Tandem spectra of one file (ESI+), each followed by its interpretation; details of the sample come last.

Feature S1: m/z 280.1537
(60.081, 11) (C3H10N+ protonated trimethylamine)
(85.028, 100) (C4H5O2+ acylcarnitine marker)
(86.032, 2)
(91.054, 6) (C7H7+ benzyl/tropylium)
(95.085, 1)
(120.011, 4)
(144.102, 3) (C7H14NO2+)
(221.081, 8) (C12H13O4+ (*CC(CC(=O)O)OC(=O)Cc1ccccc1))
(280.154, 34) (C15H22NO4+ (precursor))
Identity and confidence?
C15H22NO4, seen as [M]+. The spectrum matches Phenylacetyl-carnitine, C[N+](C)(C)CC(CC(=O)O)OC(=O)Cc1ccccc1 (MSI level 2). Elutes at 2.1 min.

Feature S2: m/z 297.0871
(61.011, 1)
(61.040, 32)
(70.065, 1)
(84.081, 4) (C5H10N+)
(88.039, 1)
(107.049, 1)
(107.086, 1)
(114.066, 3)
(120.081, 1)
(130.086, 4) (C6H12NO2+)
(136.062, 1)
(138.054, 2)
(172.040, 1)
(192.101, 1)
(200.035, 37) (C6H11NNaO3S+)
(254.120, 1)
(257.045, 1)
(297.087, 100) (C11H18N2NaO4S+ (precursor))
What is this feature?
C11H18N2NaO4S+; most likely C11H18N2O4S as [M+Na]+. No structure assigned. Class: Carboxylic acids and derivatives. This ion alone may not settle the call. Elutes at 2.2 min.

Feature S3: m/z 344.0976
(60.081, 4) (C3H10N+)
(83.049, 4)
(85.028, 15) (C4H5O2+)
(95.085, 5) (C7H11+)
(114.066, 3)
(123.080, 3)
(141.018, 2)
(141.091, 2)
(150.055, 100) (C8H8NO2+)
(151.059, 4)
(168.066, 43) (C8H10NO3+)
(216.091, 3)
(242.070, 4)
(260.080, 9)
(267.122, 3)
(284.091, 5)
(302.103, 3)
(325.080, 3)
Best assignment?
C14H18NO9+; most likely C14H17NO9 as [M+H]+. No structure assigned. Elutes at 2.4 min.

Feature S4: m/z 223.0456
(61.040, 14)
(79.054, 15) (C6H7+)
(91.054, 9) (C7H7+)
(93.070, 24) (C7H9+)
(95.085, 16) (C7H11+)
(104.983, 24) (C3H5S2+)
(121.065, 22) (C8H9O+)
(125.042, 25) (C7H9S+)
(139.075, 11) (C8H11O2+)
(147.044, 10)
(153.037, 10) (C8H9OS+)
(159.030, 24) (C7H11S2+)
(163.003, 25)
(178.032, 9)
(178.098, 9)
(187.025, 24) (C8H11OS2+)
(194.093, 10)
(205.035, 100) (C8H13O2S2+)
Which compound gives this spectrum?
C8H15O3S2+; most likely C8H14O3S2 as [M+H]+. No structure assigned. Class: Dithiolanes. Elutes at 2.4 min.
Structure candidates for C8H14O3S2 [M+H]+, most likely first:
- 0.05 O=C(O)CCC(O)CC1CCSS1 (in silico)
- 0.04 5-(dithiolan-3-yl)-3-hydroxypentanoic acid, O=C(O)CC(O)CCC1CCSS1
- 0.04 5-(1-oxodithiolan-3-yl)pentanoic acid, O=C(O)CCCCC1CC[S+]([O-])S1
- 0.87 something else

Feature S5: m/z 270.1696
(58.066, 45) (C3H8N+)
(81.070, 32) (C6H9+)
(84.081, 17) (C5H10N+)
(85.028, 97) (C4H5O2+)
(95.085, 9) (C7H11+)
(109.065, 9) (C7H9O+)
(114.066, 18)
(123.117, 40) (C9H15+)
(145.050, 24) (C6H9O4+)
(171.125, 100)
(198.091, 17)
(202.107, 55) (C9H16NO4+)
(206.165, 9)
(211.096, 16) (C11H15O4+)
(211.110, 9)
(229.038, 15)
(252.170, 30)
(258.170, 22)
What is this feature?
Level 3: CAR 7:2 | C14H23NO4 | [M+H]+. The chain is known only by its carbons and double bonds. Elutes at 2.4 min.

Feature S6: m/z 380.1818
(72.081, 12) (C4H10N+)
(107.086, 5) (C8H11+)
(118.086, 6) (C5H12NO2+)
(120.081, 94) (C8H10N+)
(121.101, 6) (C9H13+)
(123.080, 6) (C8H11O+)
(130.065, 10) (C9H8N+)
(141.091, 5) (C8H13O2+)
(151.075, 5) (C9H11O2+)
(167.107, 9) (C10H15O2+)
(185.117, 8) (C10H17O3+)
(187.095, 5)
(189.102, 8) (C11H13N2O+)
(218.081, 11) (C12H12NO3+)
(235.108, 100) (C12H15N2O3+)
(236.110, 8)
(245.093, 5) (C13H13N2O3+)
(263.102, 14) (C13H15N2O4+)
Best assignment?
C18H26N3O6+; most likely C18H25N3O6 as [M+H]+. No structure assigned. Elutes at 2.5 min.
Structure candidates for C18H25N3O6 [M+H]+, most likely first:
- 0.46 Asp-Phe-Val, CC(C)C(NC(=O)C(Cc1ccccc1)NC(=O)C(N)CC(=O)O)C(=O)O
- 0.54 something else

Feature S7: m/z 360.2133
(70.065, 12) (C4H8N+)
(72.081, 16) (C4H10N+)
(85.029, 6) (C4H5O2+)
(86.097, 22) (C5H12N+)
(102.055, 12) (C4H8NO2+)
(116.071, 5) (C5H10NO2+)
(141.102, 5) (C7H13N2O+)
(142.086, 13) (C7H12NO2+)
(156.102, 21) (C8H14NO2+)
(183.099, 14) (C8H13N3O2+•)
(184.096, 5) (C9H14NO3+)
(201.123, 100) (C9H17N2O3+)
(213.080, 7)
(213.123, 5) (C10H17N2O3+)
(215.139, 9) (C10H19N2O3+)
(229.118, 12) (C10H17N2O4+)
(255.090, 14)
(299.080, 12)
Which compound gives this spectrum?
C16H30N3O6+; most likely C16H29N3O6 as [M+H]+. No structure assigned. Elutes at 2.6 min.

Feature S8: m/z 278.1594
(69.070, 8) (C5H9+)
(109.028, 13) (C6H5O2+)
(119.085, 18) (C9H11+)
(120.081, 9)
(125.060, 43) (C7H9O2+)
(133.101, 10) (C10H13+)
(137.096, 7) (C9H13O+)
(143.070, 19) (C7H11O3+)
(144.065, 7)
(147.080, 11) (C10H11O+)
(161.096, 33) (C11H13O+)
(165.091, 18) (C10H13O2+)
(179.107, 23) (C11H15O2+)
(183.102, 14) (C10H15O3+)
(189.091, 27) (C12H13O2+)
(207.102, 38) (C12H15O3+)
(225.112, 100) (C12H17O4+)
(243.122, 85) (C12H19O5+)
What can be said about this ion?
C12H24NO6+; most likely C12H20O6 as [M+NH4]+. No structure assigned. Elutes at 2.6 min.

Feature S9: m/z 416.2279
(58.066, 3)
(81.070, 13) (C6H9+)
(84.081, 9) (C5H10N+)
(89.060, 3)
(95.085, 2)
(99.044, 8) (C5H7O2+)
(102.091, 7) (C5H12NO+)
(115.039, 8) (C5H7O3+)
(123.117, 37) (C9H15+)
(145.050, 24) (C6H9O4+)
(159.065, 8) (C7H11O4+)
(162.076, 5) (C6H12NO4+)
(202.107, 100) (C9H16NO4+)
(203.111, 4)
(216.123, 34) (C10H18NO4+)
(217.126, 2)
(228.123, 4)
(416.227, 38) (C20H34NO8+ (precursor))
Best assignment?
C20H34NO8+; most likely C20H33NO8 as [M+H]+. No structure assigned. Elutes at 2.6 min.
Structure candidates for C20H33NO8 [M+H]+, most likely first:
- 0.21 COC(=O)CCC(=O)OC1CC(C)(C)N(CCOC(=O)CCC(=O)O)C(C)(C)C1 (in silico)
- 0.79 something else

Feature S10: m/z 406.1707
(61.040, 6)
(85.028, 4) (C4H5O2+)
(93.070, 4) (C7H9+)
(107.085, 6) (C8H11+)
(149.096, 16) (C10H13O+)
(154.062, 18) (C8H10O3+•)
(169.086, 9) (C9H13O3+)
(169.122, 32) (C10H17O2+)
(170.127, 7)
(177.091, 13) (C11H13O2+)
(195.101, 17) (C11H15O3+)
(213.078, 19) (C13H11NO2+•)
(213.112, 100) (C11H17O4+)
(214.116, 7)
(229.141, 26)
(230.144, 6)
(231.055, 5)
(231.149, 4)
Annotation?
C17H28NO10+; most likely C17H24O10 as [M+NH4]+. No structure assigned. Elutes at 2.6 min.

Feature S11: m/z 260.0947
(61.040, 79)
(71.049, 76) (C4H7O+)
(85.011, 29) (C4H5S+)
(85.029, 75) (C4H5O2+)
(87.026, 30) (C4H7S+)
(88.039, 28) (C3H6NO2+)
(99.044, 39) (C5H7O2+)
(119.085, 26) (C9H11+)
(135.080, 24) (C9H11O+)
(138.091, 100) (C8H12NO+)
(139.075, 94) (C8H11O2+)
(155.052, 90) (C8H11OS+)
(156.102, 37) (C8H14NO2+)
(161.096, 26) (C11H13O+)
(179.107, 36) (C11H15O2+)
(189.091, 29)
(207.102, 37)
(260.096, 63) (C11H18NO4S+ (precursor))
Best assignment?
C11H18NO4S+; most likely C11H17NO4S as [M+H]+. No structure assigned. Elutes at 2.7 min.

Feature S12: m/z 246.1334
(61.040, 8)
(69.070, 8) (C5H9+)
(84.960, 15)
(86.060, 8) (C4H8NO+)
(86.096, 100) (C5H12N+)
(87.044, 53) (C4H7O2+)
(91.054, 8) (C7H7+)
(114.055, 84) (C5H8NO2+)
(115.039, 36) (C5H7O3+)
(132.102, 42) (C6H14NO2+)
(135.007, 9)
(144.992, 20)
(163.003, 73)
(181.013, 9)
(182.118, 94) (C10H16NO2+)
(200.128, 22) (C10H18NO3+)
(210.112, 9) (C11H16NO3+)
(228.123, 21) (C11H18NO4+)
Which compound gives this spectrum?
C11H20NO5+; most likely C11H19NO5 as [M+H]+. No structure assigned. Class: Carboxylic acids and derivatives. Elutes at 2.7 min.
Structure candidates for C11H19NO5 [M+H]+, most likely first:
- 0.16 2-(4-carboxybutanoylamino)-3-methylpentanoic acid, CCC(C)C(NC(=O)CCCC(=O)O)C(=O)O
- 0.84 something else

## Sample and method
Species: Homo sapiens
Instrument: Q Exactive
Sample metadata: clinical group: no diabetes, overweight; method: C18 RP-UHPLC, positive mode, Q Exactive; material: urine
Dataset: IIN - Seed Urine Data
Keywords: Urine, Diabetes, Human
